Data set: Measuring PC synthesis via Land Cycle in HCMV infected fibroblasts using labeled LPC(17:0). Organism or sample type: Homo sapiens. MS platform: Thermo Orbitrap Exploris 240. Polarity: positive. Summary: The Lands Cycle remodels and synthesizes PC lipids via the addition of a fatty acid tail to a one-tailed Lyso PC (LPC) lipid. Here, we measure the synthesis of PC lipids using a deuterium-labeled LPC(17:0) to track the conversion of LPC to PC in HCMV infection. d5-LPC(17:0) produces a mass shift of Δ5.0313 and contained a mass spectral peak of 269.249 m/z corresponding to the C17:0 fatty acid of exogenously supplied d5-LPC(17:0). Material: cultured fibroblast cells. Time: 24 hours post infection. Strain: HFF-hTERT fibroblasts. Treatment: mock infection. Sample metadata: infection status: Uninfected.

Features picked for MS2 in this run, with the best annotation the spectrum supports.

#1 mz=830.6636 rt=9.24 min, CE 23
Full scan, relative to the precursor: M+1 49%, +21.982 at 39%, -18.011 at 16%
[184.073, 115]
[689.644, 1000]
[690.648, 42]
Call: Composition C47H93NO8P+; not identified further. Class: Glycerophospholipids. Confidence 0.99.
Assigned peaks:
- 689.644 C45H85O4+
- 184.073 C5H15NO4P+

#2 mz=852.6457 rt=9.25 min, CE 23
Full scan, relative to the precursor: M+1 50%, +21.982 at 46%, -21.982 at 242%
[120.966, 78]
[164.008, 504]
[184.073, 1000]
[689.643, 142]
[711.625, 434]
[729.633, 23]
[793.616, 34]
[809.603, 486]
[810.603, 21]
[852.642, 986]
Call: Composition C47H92NNaO8P+; not identified further. Confidence 0.90.
Assigned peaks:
- 852.642 C47H92NNaO8P+ precursor
- 809.603 C45H87NaO8P+ (loss of C2H5N)
- 711.625 C45H84NaO4+
- 164.008 C2H8NNaO4P+

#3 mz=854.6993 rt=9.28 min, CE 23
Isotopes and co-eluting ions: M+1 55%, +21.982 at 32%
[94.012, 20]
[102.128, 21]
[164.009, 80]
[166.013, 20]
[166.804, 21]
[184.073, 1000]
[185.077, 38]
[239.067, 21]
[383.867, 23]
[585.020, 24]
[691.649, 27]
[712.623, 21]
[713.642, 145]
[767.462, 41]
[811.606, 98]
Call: Level 3: PC O-42:3 | C50H96NO7P | [M+H]+.
Assigned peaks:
- 184.073 C5H15NO4P+

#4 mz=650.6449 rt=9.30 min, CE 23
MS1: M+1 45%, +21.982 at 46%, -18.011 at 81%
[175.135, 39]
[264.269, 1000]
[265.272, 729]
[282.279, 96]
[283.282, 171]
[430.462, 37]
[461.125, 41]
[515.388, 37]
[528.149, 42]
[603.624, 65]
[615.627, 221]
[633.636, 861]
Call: Fragments are those of a ceramide. Mass fits Cer 18:1;O2/24:0, C42H83NO3, as [M+H]+.
Assigned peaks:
- 282.279 C18H36NO+
- 264.269 C18H34N+

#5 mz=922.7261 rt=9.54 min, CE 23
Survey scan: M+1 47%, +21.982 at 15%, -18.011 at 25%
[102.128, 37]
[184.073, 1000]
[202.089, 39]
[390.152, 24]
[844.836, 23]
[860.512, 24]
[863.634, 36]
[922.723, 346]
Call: Fragments are those of a phosphatidylcholine. Mass fits PC 46:4, C54H100NO8P, as [M+H]+.
Assigned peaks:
- 922.723 C54H101NO8P+ precursor
- 184.073 C5H15NO4P+

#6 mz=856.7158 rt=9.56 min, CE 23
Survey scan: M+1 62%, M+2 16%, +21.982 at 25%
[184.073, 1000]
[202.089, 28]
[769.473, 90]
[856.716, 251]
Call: Level 3: PC O-42:2 | C50H98NO7P | [M+H]+.
Assigned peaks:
- 856.716 C50H99NO7P+ precursor
- 184.073 C5H15NO4P+

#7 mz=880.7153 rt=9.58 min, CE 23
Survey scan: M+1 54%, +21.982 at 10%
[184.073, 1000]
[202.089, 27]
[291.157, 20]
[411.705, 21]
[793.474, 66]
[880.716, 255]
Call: Lipid: PC O-44:4 (C52H98NO7P, [M+H]+). Only the total of carbons and double bonds is known.
Assigned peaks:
- 880.716 C52H99NO7P+ precursor
- 184.073 C5H15NO4P+

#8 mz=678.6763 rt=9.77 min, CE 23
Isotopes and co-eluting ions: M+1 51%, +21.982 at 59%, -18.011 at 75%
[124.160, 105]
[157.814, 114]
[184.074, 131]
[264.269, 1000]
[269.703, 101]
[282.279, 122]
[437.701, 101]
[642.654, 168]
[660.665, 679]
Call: Level 3: Cer 18:1;O2/26:0 | C44H87NO3 | [M+H]+.
Assigned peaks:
- 660.665 C44H86NO2+ (loss of H2O)
- 642.654 C44H84NO+ (loss of 2 H2O)
- 282.279 C18H36NO+
- 264.269 C18H34N+

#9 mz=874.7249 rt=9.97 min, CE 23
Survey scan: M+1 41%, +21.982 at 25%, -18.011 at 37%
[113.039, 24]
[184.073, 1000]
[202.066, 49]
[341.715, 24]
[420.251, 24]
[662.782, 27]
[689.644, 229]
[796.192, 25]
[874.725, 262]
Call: phosphatidylcholine; PC 42:0; C50H100NO8P; [M+H]+. Sum composition; the individual chains are not resolved.
Assigned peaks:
- 874.725 C50H101NO8P+ precursor
- 689.644 C45H85O4+
- 184.073 C5H15NO4P+

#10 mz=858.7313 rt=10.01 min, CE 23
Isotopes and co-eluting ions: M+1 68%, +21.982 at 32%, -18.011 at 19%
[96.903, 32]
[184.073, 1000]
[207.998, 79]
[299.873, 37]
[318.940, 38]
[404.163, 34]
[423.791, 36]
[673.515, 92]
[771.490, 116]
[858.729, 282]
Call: ether phosphatidylcholine; PC O-42:1; C50H100NO7P; [M+H]+.
Assigned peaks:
- 858.729 C50H101NO7P+ precursor
- 673.515 C38H74O7P+
- 184.073 C5H15NO4P+

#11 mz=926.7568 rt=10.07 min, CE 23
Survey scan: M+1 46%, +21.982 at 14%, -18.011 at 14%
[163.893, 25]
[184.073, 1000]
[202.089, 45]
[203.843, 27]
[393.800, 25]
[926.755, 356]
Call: PC 46:2, C54H104NO8P, [M+H]+; phosphatidylcholine by its class-specific fragments.
Assigned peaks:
- 926.755 C54H105NO8P+ precursor
- 184.073 C5H15NO4P+

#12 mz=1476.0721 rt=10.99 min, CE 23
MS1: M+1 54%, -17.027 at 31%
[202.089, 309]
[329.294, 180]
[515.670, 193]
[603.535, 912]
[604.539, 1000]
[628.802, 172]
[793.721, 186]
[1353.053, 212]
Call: Unknown.

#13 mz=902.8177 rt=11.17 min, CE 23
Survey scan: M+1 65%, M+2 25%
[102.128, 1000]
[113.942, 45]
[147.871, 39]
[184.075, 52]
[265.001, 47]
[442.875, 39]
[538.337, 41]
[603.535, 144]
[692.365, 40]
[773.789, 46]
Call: Composition C57H108NO6+; not identified further. Confidence 0.99.
Assigned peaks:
- 773.789 C56H101+
- 603.535 C39H71O4+

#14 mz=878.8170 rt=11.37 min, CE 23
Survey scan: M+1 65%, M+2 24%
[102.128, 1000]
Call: Composition C55H108NO6+; not identified further. Confidence 0.90.

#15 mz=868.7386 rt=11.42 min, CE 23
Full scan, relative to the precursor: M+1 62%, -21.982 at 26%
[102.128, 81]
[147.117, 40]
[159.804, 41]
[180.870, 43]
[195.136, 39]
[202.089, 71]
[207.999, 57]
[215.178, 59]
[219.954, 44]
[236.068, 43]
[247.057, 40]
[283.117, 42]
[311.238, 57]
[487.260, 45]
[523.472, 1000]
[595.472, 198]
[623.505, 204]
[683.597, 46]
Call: [M+NH4]+ of TG 52:6, C55H94O6 (rule-based lipid annotation). Sum composition; the individual chains are not resolved.
Assigned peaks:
- 683.597 C45H79O4+
- 595.472 C39H63O4+
- 523.472 C33H63O4+
- 283.117 C14H19O6+
- 102.128 C6H16N+

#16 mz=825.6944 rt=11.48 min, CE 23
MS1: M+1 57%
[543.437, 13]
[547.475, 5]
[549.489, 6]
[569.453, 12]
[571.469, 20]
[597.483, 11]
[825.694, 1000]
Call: Likely formula C51H94O6 ([M+Na]+, ion C51H94NaO6+). Class: Glycerolipids. Confidence 0.94.
Assigned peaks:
- 825.694 C51H94NaO6+ precursor
- 597.483 C37H66NaO4+
- 571.469 C35H64NaO4+
- 569.453 C35H62NaO4+
- 543.437 C33H60NaO4+

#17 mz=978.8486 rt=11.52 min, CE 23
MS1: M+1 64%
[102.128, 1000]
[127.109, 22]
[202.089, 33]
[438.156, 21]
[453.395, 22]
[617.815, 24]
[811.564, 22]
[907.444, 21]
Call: Composition C63H112NO6+; not identified further. Confidence 0.93.

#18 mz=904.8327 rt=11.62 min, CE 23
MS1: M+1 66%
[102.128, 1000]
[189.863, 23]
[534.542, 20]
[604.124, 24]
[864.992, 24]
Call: Composition C57H110NO6+; not identified further. Class: Glycerolipids. Confidence 0.93.

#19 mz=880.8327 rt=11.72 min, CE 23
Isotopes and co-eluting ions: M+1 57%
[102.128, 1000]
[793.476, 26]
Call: Composition C55H110NO6+; not identified further. Confidence 0.92.

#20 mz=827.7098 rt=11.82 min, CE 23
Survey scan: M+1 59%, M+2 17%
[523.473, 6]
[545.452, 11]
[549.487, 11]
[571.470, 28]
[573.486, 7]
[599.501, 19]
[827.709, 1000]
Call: Likely formula C51H96O6 ([M+Na]+, ion C51H96NaO6+). Confidence 0.95.
Assigned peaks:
- 827.709 C51H96NaO6+ precursor
- 599.501 C37H68NaO4+
- 573.486 C35H66NaO4+
- 571.470 C35H64NaO4+
- 549.487 C35H65O4+
- 545.452 C33H62NaO4+
- 523.473 C33H63O4+

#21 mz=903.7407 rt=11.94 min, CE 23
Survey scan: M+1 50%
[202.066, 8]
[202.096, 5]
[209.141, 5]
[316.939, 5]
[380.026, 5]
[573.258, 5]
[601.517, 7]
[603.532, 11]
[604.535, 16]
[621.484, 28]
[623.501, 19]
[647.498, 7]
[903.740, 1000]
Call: Likely formula C57H100O6 ([M+Na]+, ion C57H100NaO6+). Class: Glycerolipids. Confidence 0.92.
Assigned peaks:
- 903.740 C57H100NaO6+ precursor
- 623.501 C39H68NaO4+
- 621.484 C39H66NaO4+
- 603.532 C37H72NaO4+
- 202.096 C11H15NaO2+•

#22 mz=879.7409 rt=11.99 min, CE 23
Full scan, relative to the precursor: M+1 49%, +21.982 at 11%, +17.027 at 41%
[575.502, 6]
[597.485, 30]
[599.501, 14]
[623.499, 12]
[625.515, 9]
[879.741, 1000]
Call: Likely formula C55H100O6 ([M+Na]+, ion C55H100NaO6+). Confidence 0.95.
Assigned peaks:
- 879.741 C55H100NaO6+ precursor
- 625.515 C39H70NaO4+
- 623.499 C39H68NaO4+
- 599.501 C37H68NaO4+
- 597.485 C37H66NaO4+
- 575.502 C37H67O4+

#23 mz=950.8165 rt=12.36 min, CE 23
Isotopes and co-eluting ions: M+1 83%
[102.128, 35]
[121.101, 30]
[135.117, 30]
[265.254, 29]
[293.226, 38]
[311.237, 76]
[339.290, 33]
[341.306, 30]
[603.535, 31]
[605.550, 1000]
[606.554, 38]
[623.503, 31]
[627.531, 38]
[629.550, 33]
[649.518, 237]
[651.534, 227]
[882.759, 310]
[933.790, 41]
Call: Lipid: TG 58:7 (C61H104O6, [M+NH4]+).
Assigned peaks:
- 933.790 C61H105O6+ (loss of NH3)
- 651.534 C43H71O4+
- 649.518 C43H69O4+
- 605.550 C39H73O4+
- 311.237 C22H31O+

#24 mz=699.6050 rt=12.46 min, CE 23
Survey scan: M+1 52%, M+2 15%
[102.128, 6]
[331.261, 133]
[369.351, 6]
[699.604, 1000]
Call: [M+Na]+ of CE 20:2, C47H80O2. Confidence 0.91.
Assigned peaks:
- 699.604 C47H80NaO2+ precursor
- 369.351 C27H45+
- 331.261 C20H36NaO2+

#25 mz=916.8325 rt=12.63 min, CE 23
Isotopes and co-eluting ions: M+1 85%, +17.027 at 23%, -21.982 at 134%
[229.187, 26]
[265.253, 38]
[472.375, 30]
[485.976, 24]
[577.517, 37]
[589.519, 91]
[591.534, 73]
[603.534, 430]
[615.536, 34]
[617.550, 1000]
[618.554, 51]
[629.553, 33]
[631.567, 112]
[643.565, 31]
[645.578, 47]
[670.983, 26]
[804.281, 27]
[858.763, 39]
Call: Ion formula probably C58H110NO6+.
Assigned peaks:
- 631.567 C41H75O4+
- 617.550 C40H73O4+
- 603.534 C39H71O4+
- 591.534 C38H71O4+
- 589.519 C38H69O4+

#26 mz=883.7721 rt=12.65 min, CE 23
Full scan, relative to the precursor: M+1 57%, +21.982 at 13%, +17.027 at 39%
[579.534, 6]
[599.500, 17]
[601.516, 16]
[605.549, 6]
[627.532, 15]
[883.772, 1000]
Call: Likely formula C55H104O6 ([M+Na]+, ion C55H104NaO6+). Confidence 0.98.
Assigned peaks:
- 883.772 C55H104NaO6+ precursor
- 627.532 C39H72NaO4+
- 601.516 C37H70NaO4+
- 599.500 C37H68NaO4+
- 579.534 C37H71O4+

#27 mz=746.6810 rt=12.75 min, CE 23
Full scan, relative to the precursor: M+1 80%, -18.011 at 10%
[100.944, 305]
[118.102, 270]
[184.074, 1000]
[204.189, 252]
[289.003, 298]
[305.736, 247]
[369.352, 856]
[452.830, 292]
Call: cholesteryl ester; CE 24:4; C51H84O2; [M+NH4]+.
Assigned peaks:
- 369.352 C27H45+

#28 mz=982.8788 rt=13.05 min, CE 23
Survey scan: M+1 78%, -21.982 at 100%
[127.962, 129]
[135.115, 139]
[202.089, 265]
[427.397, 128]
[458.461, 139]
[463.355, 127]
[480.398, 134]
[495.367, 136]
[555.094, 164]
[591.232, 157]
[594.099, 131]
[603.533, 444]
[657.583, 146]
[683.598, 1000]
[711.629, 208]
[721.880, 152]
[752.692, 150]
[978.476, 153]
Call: Ion formula probably C63H116NO6+.
Assigned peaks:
- 752.692 C50H90NO3+
- 711.629 C47H83O4+
- 683.598 C45H79O4+
- 603.533 C39H71O4+
- 495.367 C29H51O6+
- 463.355 C32H47O2+

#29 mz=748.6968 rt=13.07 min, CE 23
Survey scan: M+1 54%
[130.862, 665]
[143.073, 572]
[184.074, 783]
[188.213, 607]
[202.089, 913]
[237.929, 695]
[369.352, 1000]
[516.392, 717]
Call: Level 4: C51H90NO2+.
Assigned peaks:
- 369.352 C27H45+
- 143.073 C10H9N+•
